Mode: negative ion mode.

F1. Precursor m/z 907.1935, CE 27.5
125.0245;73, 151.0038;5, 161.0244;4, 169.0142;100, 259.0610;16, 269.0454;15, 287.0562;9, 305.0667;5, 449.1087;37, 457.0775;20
Likely formula C43H40O22 ([M-H]-, ion C43H39O22-). Confidence 0.96.
Assigned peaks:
  457.0775 = C22H17O11-
  449.1087 = C21H21O11-
  305.0667 = C15H13O7-
  287.0562 = C15H11O6-
  269.0454 = C15H9O5-
  259.0610 = C14H11O5-
  169.0142 = C7H5O5-
  125.0245 = C6H5O3-

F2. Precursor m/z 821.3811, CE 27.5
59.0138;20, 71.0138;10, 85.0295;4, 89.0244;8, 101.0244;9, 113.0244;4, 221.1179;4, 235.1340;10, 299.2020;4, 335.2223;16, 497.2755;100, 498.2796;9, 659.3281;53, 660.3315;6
Level 3: related to the [M-H]- ion of Rebaudioside B, C=C1CC23CCC4C(C)(C(=O)O)CCCC4(C)C2CCC1(OC1OC(CO)C(O)C(OC2OC(CO)C(O)C(O)C2O)C1OC1OC(CO)C(O)C(O)C1O)C3, with +H2O (+18.0106 Da). (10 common, 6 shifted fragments) That gives C38H61O19-. Treat the relationship as a lead only.
Assigned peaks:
  659.3281 = C32H51O14- (C6H10O5 lost)
  497.2755 = C26H41O9-
  335.2223 = C20H31O4-
  113.0244 = C5H5O3-
  101.0244 = C4H5O3-
  89.0244 = C3H5O3-
  85.0295 = C4H5O2-
  71.0138 = C3H3O2-
  59.0138 = C2H3O2-

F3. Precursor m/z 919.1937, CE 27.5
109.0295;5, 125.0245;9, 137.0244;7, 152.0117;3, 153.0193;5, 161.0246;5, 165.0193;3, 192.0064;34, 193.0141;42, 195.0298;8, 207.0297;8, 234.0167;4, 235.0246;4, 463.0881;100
Ion formula C44H39O22-; adduct and structure open. Confidence 0.91.
Assigned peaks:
  463.0881 = C21H19O12-
  235.0246 = C11H7O6-
  207.0297 = C10H7O5-
  195.0298 = C9H7O5-
  193.0141 = C9H5O5-
  161.0246 = C9H5O3-
  153.0193 = C7H5O4-
  137.0244 = C7H5O3-
  125.0245 = C6H5O3-
  109.0295 = C6H5O2-

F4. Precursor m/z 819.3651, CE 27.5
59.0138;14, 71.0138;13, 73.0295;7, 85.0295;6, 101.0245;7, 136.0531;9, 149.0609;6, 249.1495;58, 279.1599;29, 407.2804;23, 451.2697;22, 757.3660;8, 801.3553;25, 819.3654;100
Likely formula C38H60O19 ([M-H]-, ion C38H59O19-). Confidence 0.92.
Assigned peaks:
  819.3654 = C38H59O19- precursor
  801.3553 = C38H57O18- (H2O lost)
  757.3660 = C37H57O16- (CH2O3 lost)
  451.2697 = C25H39O7-
  407.2804 = C24H39O5-
  279.1599 = C16H23O4-
  249.1495 = C15H21O3-
  149.0609 = C9H9O2-
  136.0531 = C8H8O2-•
  101.0245 = C4H5O3-
  85.0295 = C4H5O2-
  73.0295 = C3H5O2-
  71.0138 = C3H3O2-
  59.0138 = C2H3O2-

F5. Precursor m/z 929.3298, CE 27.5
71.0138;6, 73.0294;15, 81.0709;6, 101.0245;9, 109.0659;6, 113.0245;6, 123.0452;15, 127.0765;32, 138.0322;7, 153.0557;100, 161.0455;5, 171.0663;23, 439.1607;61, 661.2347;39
Neutral formula C42H58O23 ([M-H]-); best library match Gymnoside III, SMILES CC(=O)OCC1OC(OC(CC(=O)OCc2ccc(OC3OC(CO)C(O)C(O)C3O)cc2)(CC(C)C)C(=O)OCc2ccc(OC3OC(CO)C(O)C(O)C3O)cc2)C(O)C(O)C1O. Isomers are not excluded. (Organic oxygen compounds / Organooxygen compounds).
Assigned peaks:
  661.2347 = C29H41O17-
  439.1607 = C21H27O10-
  171.0663 = C8H11O4-
  161.0455 = C6H9O5-
  153.0557 = C8H9O3-
  127.0765 = C7H11O2-
  123.0452 = C7H7O2-
  109.0659 = C7H9O-
  101.0245 = C4H5O3-
  81.0709 = C6H9-
  73.0294 = C3H5O2-
  71.0138 = C3H3O2-

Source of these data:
Organism listed for the study: Ardisia japonica
Mass spectrometer: Q Exactive
Study: Reference metabolome of Ardisia japonica, several tissues, redundant spectra removed
